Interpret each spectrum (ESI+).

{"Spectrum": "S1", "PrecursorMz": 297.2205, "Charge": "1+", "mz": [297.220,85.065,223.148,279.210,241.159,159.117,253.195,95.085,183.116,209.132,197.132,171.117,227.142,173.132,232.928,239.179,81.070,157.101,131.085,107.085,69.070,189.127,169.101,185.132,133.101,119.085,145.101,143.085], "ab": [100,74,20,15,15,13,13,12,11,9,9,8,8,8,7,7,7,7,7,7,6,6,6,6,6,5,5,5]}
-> The ion is C21H29O+. Class: Steroids and steroid derivatives. Estimated probability 0.96. tR 5.0 min.
Fragment ions: m/z 69.070 C5H9+; m/z 81.070 C6H9+; m/z 85.065 C5H9O+; m/z 95.085 C7H11+; m/z 107.085 C8H11+; m/z 119.085 C9H11+; m/z 131.085 C10H11+; m/z 133.101 C10H13+; m/z 143.085 C11H11+; m/z 145.101 C11H13+; m/z 157.101 C12H13+; m/z 159.117 C12H15+; m/z 169.101 C13H13+; m/z 171.117 C13H15+; m/z 173.132 C13H17+; m/z 183.116 C14H15+; m/z 185.132 C14H17+; m/z 189.127 C13H17O+; m/z 197.132 C15H17+; m/z 209.132 C16H17+; m/z 223.148 C17H19+; m/z 227.142 C16H19O+; m/z 239.179 C18H23+; m/z 241.159 C17H21O+; m/z 253.195 C19H25+; m/z 279.210 C21H27+; m/z 297.220 C21H29O+ precursor

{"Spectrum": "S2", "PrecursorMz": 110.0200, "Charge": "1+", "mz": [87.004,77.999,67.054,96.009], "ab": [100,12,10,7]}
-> Unknown. tR 4.6 min.

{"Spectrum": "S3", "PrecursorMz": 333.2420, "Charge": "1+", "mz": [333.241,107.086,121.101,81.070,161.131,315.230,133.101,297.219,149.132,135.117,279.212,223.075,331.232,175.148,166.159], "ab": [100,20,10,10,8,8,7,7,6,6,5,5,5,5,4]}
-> The ion is C21H33O3+. Estimated probability 1.00. tR 3.5 min.
Fragment ions: m/z 81.070 C6H9+; m/z 107.086 C8H11+; m/z 121.101 C9H13+; m/z 133.101 C10H13+; m/z 135.117 C10H15+; m/z 149.132 C11H17+; m/z 161.131 C12H17+; m/z 175.148 C13H19+; m/z 333.241 C21H33O3+ precursor
Ranked candidates for C21H32O3 [M+H]+: oxymetholone, CC12CC(=CO)C(=O)CC1CCC1C2CCC2(C)C1CCC2(C)O 0.33; Alfaxalone, CC(=O)C1CCC2C3CCC4CC(O)CCC4(C)C3C(=O)CC12C 0.13; CC(=O)C1CCC2C3CC(O)=C4CC(O)CCC4(C)C3CCC12C 0.03; none of these 0.51

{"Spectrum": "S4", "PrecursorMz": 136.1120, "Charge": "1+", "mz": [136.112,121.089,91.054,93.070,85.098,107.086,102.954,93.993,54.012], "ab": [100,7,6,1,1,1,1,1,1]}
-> The ion is C9H14N+. Estimated probability 1.00. tR 2.9 min.
Fragment ions: m/z 91.054 C7H7+; m/z 93.070 C7H9+; m/z 107.086 C8H11+; m/z 121.089 C8H11N+•; m/z 136.112 C9H14N+ precursor

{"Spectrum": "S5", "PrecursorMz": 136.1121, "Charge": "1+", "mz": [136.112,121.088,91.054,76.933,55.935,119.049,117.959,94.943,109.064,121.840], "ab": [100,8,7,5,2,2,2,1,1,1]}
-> The ion is C9H14N+. Class: Benzene and substituted derivatives. Estimated probability 0.99. tR 0.8 min.
Fragment ions: m/z 91.054 C7H7+; m/z 121.088 C8H11N+•; m/z 136.112 C9H14N+ precursor

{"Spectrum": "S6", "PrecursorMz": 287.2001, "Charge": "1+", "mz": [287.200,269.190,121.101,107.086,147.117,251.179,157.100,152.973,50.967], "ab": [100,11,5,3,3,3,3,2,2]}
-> The ion is C19H27O2+. Class: Steroids and steroid derivatives. Estimated probability 0.99. tR 2.9 min.
Fragment ions: m/z 107.086 C8H11+; m/z 121.101 C9H13+; m/z 147.117 C11H15+; m/z 157.100 C12H13+; m/z 251.179 C19H23+; m/z 269.190 C19H25O+; m/z 287.200 C19H27O2+ precursor
Ranked candidates for C19H26O2 [M+H]+: 6-Dehydrotestosterone, CC12CCC(=O)C=C1C=CC1C2CCC2(C)C(O)CCC12 0.21; C=C1CCC(O)CC1=CC=C1CCCC2(C)C(=O)CCC12 0.10; CC12CCC3C(CCC4=CCCCC43C)C1CC(=O)C2=O 0.08; CC1=C2CCC3C(CC(=O)C4CC(=O)CCC43C)C2CC1 0.07; none of these 0.54

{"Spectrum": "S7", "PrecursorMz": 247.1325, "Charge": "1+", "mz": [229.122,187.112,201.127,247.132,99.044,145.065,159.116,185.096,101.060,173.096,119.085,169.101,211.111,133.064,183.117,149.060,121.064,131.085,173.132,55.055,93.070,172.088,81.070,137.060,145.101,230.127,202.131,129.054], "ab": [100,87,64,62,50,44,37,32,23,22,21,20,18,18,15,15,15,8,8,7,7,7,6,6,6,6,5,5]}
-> The ion is C15H19O3+. Estimated probability 1.00. tR 4.0 min.
Fragment ions: m/z 55.055 C4H7+; m/z 81.070 C6H9+; m/z 93.070 C7H9+; m/z 99.044 C5H7O2+; m/z 101.060 C5H9O2+; m/z 119.085 C9H11+; m/z 121.064 C8H9O+; m/z 129.054 C6H9O3+; m/z 131.085 C10H11+; m/z 133.064 C9H9O+; m/z 137.060 C8H9O2+; m/z 145.065 C10H9O+; m/z 145.101 C11H13+; m/z 149.060 C9H9O2+; m/z 159.116 C12H15+; m/z 169.101 C13H13+; m/z 173.096 C12H13O+; m/z 173.132 C13H17+; m/z 183.117 C14H15+; m/z 185.096 C13H13O+; m/z 187.112 C13H15O+; m/z 201.127 C14H17O+; m/z 211.111 C15H15O+; m/z 229.122 C15H17O2+; m/z 247.132 C15H19O3+ precursor

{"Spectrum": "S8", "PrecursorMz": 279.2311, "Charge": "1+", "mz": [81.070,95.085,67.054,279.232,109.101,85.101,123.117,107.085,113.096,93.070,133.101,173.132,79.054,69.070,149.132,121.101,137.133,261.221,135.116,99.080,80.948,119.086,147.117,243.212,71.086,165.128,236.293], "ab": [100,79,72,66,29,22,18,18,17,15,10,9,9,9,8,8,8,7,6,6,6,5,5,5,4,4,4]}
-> The ion is C18H31O2+. Class: Fatty Acyls. Estimated probability 1.00. tR 4.6 min.
Fragment ions: m/z 67.054 C5H7+; m/z 69.070 C5H9+; m/z 71.086 C5H11+; m/z 79.054 C6H7+; m/z 81.070 C6H9+; m/z 85.101 C6H13+; m/z 93.070 C7H9+; m/z 95.085 C7H11+; m/z 99.080 C6H11O+; m/z 107.085 C8H11+; m/z 109.101 C8H13+; m/z 113.096 C7H13O+; m/z 119.086 C9H11+; m/z 121.101 C9H13+; m/z 123.117 C9H15+; m/z 133.101 C10H13+; m/z 135.116 C10H15+; m/z 137.133 C10H17+; m/z 147.117 C11H15+; m/z 149.132 C11H17+; m/z 165.128 C11H17O+; m/z 261.221 C18H29O+; m/z 279.232 C18H31O2+ precursor

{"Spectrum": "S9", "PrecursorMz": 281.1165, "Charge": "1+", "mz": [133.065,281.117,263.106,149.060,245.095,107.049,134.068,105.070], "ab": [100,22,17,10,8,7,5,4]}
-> The ion is C18H17O3+. Class: Furanoid lignans. Estimated probability 0.98. tR 4.2 min.
Fragment ions: m/z 105.070 C8H9+; m/z 107.049 C7H7O+; m/z 133.065 C9H9O+; m/z 149.060 C9H9O2+; m/z 245.095 C18H13O+; m/z 263.106 C18H15O2+; m/z 281.117 C18H17O3+ precursor
Ranked candidates for C18H18O4 [M+H-H2O]+: Enterolactone, O=C1OCC(Cc2cccc(O)c2)C1Cc1cccc(O)c1 0.30; none of these 0.70

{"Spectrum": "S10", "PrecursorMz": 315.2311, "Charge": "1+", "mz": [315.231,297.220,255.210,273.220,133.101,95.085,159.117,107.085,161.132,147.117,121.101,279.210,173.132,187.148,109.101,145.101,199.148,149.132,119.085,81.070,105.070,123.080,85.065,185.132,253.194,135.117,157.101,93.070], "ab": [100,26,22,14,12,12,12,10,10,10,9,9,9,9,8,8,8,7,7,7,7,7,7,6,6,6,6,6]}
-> The ion is C21H31O2+. Class: Steroids and steroid derivatives. Estimated probability 1.00. tR 4.8 min.
Fragment ions: m/z 81.070 C6H9+; m/z 85.065 C5H9O+; m/z 93.070 C7H9+; m/z 95.085 C7H11+; m/z 105.070 C8H9+; m/z 107.085 C8H11+; m/z 109.101 C8H13+; m/z 119.085 C9H11+; m/z 121.101 C9H13+; m/z 123.080 C8H11O+; m/z 133.101 C10H13+; m/z 135.117 C10H15+; m/z 145.101 C11H13+; m/z 147.117 C11H15+; m/z 149.132 C11H17+; m/z 157.101 C12H13+; m/z 159.117 C12H15+; m/z 161.132 C12H17+; m/z 173.132 C13H17+; m/z 185.132 C14H17+; m/z 187.148 C14H19+; m/z 199.148 C15H19+; m/z 253.194 C19H25+; m/z 255.210 C19H27+; m/z 273.220 C19H29O+; m/z 279.210 C21H27+; m/z 297.220 C21H29O+; m/z 315.231 C21H31O2+ precursor

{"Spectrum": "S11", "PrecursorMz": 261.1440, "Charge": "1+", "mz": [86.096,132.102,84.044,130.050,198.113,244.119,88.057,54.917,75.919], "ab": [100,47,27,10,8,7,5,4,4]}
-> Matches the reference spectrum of gamma-Glutamylleucine. Formula C11H20N2O5, ion [M+H]+, structure CC(C)CC(N=C(O)CCC(N)C(=O)O)C(=O)O. A positional isomer or stereoisomer could give the same spectrum. Belongs to Carboxylic acids and derivatives. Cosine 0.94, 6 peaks. tR 0.9 min.
Fragment ions: m/z 84.044 C4H6NO+; m/z 86.096 C5H12N+; m/z 130.050 C5H8NO3+; m/z 132.102 C6H14NO2+; m/z 198.113 C10H16NO3+

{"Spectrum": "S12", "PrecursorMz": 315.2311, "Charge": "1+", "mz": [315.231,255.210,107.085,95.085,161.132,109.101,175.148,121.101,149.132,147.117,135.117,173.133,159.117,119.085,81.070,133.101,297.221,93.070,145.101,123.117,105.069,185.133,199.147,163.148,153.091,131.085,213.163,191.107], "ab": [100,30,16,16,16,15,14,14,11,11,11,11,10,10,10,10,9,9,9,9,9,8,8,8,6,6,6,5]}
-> The ion is C21H31O2+. Estimated probability 1.00. tR 4.3 min.
Fragment ions: m/z 81.070 C6H9+; m/z 93.070 C7H9+; m/z 95.085 C7H11+; m/z 105.069 C8H9+; m/z 107.085 C8H11+; m/z 109.101 C8H13+; m/z 119.085 C9H11+; m/z 121.101 C9H13+; m/z 123.117 C9H15+; m/z 131.085 C10H11+; m/z 133.101 C10H13+; m/z 135.117 C10H15+; m/z 145.101 C11H13+; m/z 147.117 C11H15+; m/z 149.132 C11H17+; m/z 153.091 C9H13O2+; m/z 159.117 C12H15+; m/z 161.132 C12H17+; m/z 163.148 C12H19+; m/z 173.133 C13H17+; m/z 175.148 C13H19+; m/z 185.133 C14H17+; m/z 191.107 C12H15O2+; m/z 199.147 C15H19+; m/z 213.163 C16H21+; m/z 255.210 C19H27+; m/z 297.221 C21H29O+; m/z 315.231 C21H31O2+ precursor

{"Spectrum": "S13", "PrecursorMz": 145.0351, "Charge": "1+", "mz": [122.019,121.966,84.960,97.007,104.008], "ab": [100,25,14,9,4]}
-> No confident match or formula. tR 2.5 min.

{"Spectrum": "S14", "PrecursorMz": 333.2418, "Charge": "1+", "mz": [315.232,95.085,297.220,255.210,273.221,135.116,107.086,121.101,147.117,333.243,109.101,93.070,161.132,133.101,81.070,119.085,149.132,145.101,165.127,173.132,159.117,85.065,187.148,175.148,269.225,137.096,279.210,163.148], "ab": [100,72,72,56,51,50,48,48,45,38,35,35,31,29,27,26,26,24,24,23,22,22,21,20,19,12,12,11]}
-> Likely formula C21H32O3 ([M+H]+, ion C21H33O3+). Estimated probability 0.86. tR 4.8 min.
Fragment ions: m/z 81.070 C6H9+; m/z 85.065 C5H9O+; m/z 93.070 C7H9+; m/z 95.085 C7H11+; m/z 107.086 C8H11+; m/z 109.101 C8H13+; m/z 119.085 C9H11+; m/z 121.101 C9H13+; m/z 133.101 C10H13+; m/z 135.116 C10H15+; m/z 137.096 C9H13O+; m/z 145.101 C11H13+; m/z 147.117 C11H15+; m/z 149.132 C11H17+; m/z 159.117 C12H15+; m/z 161.132 C12H17+; m/z 163.148 C12H19+; m/z 165.127 C11H17O+; m/z 173.132 C13H17+; m/z 175.148 C13H19+; m/z 187.148 C14H19+; m/z 255.210 C19H27+; m/z 273.221 C19H29O+; m/z 279.210 C21H27+; m/z 297.220 C21H29O+; m/z 315.232 C21H31O2+; m/z 333.243 C21H33O3+ precursor
Ranked candidates for C21H32O3 [M+H]+: Alfaxalone, CC(=O)C1CCC2C3CCC4CC(O)CCC4(C)C3C(=O)CC12C 0.24; CC(=O)C1CCC2C3CCC4CCC(O)CC4(C)C3C(=O)CC12C 0.06; CC(=O)C1CCC2C3CCC4CCCC(O)C4(C)C3C(=O)CC12C 0.05; CC(=O)C1CCC2C3CCC4CC(O)C(=O)CC4(C)C3CCC12C 0.05; CC(=O)C1CCC2(C)C(CCC3C4CCC(=O)OC4(C)CCC32)C1 (in silico) 0.03; none of these 0.57

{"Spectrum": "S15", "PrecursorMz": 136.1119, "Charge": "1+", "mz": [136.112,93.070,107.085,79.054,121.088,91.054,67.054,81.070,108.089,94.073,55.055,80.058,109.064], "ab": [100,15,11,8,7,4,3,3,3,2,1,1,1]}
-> The ion is C9H14N+. Estimated probability 1.00. tR 3.8 min.
Fragment ions: m/z 55.055 C4H7+; m/z 67.054 C5H7+; m/z 79.054 C6H7+; m/z 81.070 C6H9+; m/z 91.054 C7H7+; m/z 93.070 C7H9+; m/z 107.085 C8H11+; m/z 121.088 C8H11N+•; m/z 136.112 C9H14N+ precursor

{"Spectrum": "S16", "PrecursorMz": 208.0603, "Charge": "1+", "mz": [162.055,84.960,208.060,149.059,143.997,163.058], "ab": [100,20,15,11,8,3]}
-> Likely formula C10H9NO4 ([M+H]+, ion C10H10NO4+). Estimated probability 0.91. tR 2.0 min.
Fragment ions: m/z 149.059 C9H9O2+; m/z 162.055 C9H8NO2+; m/z 208.060 C10H10NO4+ precursor

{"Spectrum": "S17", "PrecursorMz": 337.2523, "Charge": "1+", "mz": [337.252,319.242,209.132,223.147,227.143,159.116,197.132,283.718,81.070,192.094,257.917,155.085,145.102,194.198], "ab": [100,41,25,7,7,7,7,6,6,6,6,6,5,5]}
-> Tentative composition C24H33O+. Estimated probability 0.74. tR 4.4 min.
Fragment ions: m/z 81.070 C6H9+; m/z 145.102 C11H13+; m/z 155.085 C12H11+; m/z 159.116 C12H15+; m/z 192.094 C15H12+•; m/z 197.132 C15H17+; m/z 209.132 C16H17+; m/z 223.147 C17H19+; m/z 227.143 C16H19O+; m/z 319.242 C24H31+; m/z 337.252 C24H33O+ precursor

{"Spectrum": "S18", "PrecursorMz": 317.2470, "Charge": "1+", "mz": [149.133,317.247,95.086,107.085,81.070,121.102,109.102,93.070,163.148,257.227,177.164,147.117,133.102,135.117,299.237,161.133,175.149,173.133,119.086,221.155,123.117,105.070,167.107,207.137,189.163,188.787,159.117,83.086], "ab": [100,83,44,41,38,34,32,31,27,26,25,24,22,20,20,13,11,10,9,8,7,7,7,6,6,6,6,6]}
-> The ion is C21H33O2+. Estimated probability 1.00. tR 4.8 min.
Fragment ions: m/z 81.070 C6H9+; m/z 83.086 C6H11+; m/z 93.070 C7H9+; m/z 95.086 C7H11+; m/z 105.070 C8H9+; m/z 107.085 C8H11+; m/z 109.102 C8H13+; m/z 119.086 C9H11+; m/z 121.102 C9H13+; m/z 123.117 C9H15+; m/z 133.102 C10H13+; m/z 135.117 C10H15+; m/z 147.117 C11H15+; m/z 149.133 C11H17+; m/z 159.117 C12H15+; m/z 161.133 C12H17+; m/z 163.148 C12H19+; m/z 167.107 C10H15O2+; m/z 173.133 C13H17+; m/z 175.149 C13H19+; m/z 177.164 C13H21+; m/z 189.163 C14H21+; m/z 207.137 C13H19O2+; m/z 299.237 C21H31O+; m/z 317.247 C21H33O2+ precursor

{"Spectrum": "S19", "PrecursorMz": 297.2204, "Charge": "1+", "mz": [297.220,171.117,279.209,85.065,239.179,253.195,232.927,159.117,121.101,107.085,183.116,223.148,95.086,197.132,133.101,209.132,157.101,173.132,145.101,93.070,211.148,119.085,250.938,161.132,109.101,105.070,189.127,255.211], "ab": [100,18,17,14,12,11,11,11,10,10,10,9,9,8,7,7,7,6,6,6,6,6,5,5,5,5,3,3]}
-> The ion is C21H29O+. Class: Steroids and steroid derivatives. Estimated probability 0.96. tR 4.8 min.
Fragment ions: m/z 85.065 C5H9O+; m/z 93.070 C7H9+; m/z 95.086 C7H11+; m/z 105.070 C8H9+; m/z 107.085 C8H11+; m/z 109.101 C8H13+; m/z 119.085 C9H11+; m/z 121.101 C9H13+; m/z 133.101 C10H13+; m/z 145.101 C11H13+; m/z 157.101 C12H13+; m/z 159.117 C12H15+; m/z 161.132 C12H17+; m/z 171.117 C13H15+; m/z 173.132 C13H17+; m/z 183.116 C14H15+; m/z 189.127 C13H17O+; m/z 197.132 C15H17+; m/z 209.132 C16H17+; m/z 211.148 C16H19+; m/z 223.148 C17H19+; m/z 239.179 C18H23+; m/z 253.195 C19H25+; m/z 255.211 C19H27+; m/z 297.220 C21H29O+ precursor

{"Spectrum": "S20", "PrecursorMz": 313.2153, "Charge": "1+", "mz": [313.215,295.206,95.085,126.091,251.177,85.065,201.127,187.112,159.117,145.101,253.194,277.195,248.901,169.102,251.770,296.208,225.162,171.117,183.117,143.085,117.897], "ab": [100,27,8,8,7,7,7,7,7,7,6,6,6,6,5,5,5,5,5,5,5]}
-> The ion is C21H29O2+. Estimated probability 1.00. tR 3.4 min.
Fragment ions: m/z 85.065 C5H9O+; m/z 95.085 C7H11+; m/z 143.085 C11H11+; m/z 145.101 C11H13+; m/z 159.117 C12H15+; m/z 169.102 C13H13+; m/z 171.117 C13H15+; m/z 183.117 C14H15+; m/z 187.112 C13H15O+; m/z 201.127 C14H17O+; m/z 253.194 C19H25+; m/z 277.195 C21H25+; m/z 295.206 C21H27O+; m/z 313.215 C21H29O2+ precursor

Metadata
Organism: Rattus
Instrument: Q Exactive
Preparation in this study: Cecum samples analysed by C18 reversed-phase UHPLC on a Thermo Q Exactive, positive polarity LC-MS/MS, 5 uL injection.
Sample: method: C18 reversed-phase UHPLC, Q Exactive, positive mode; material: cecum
Title: SEED - Rat Cecum
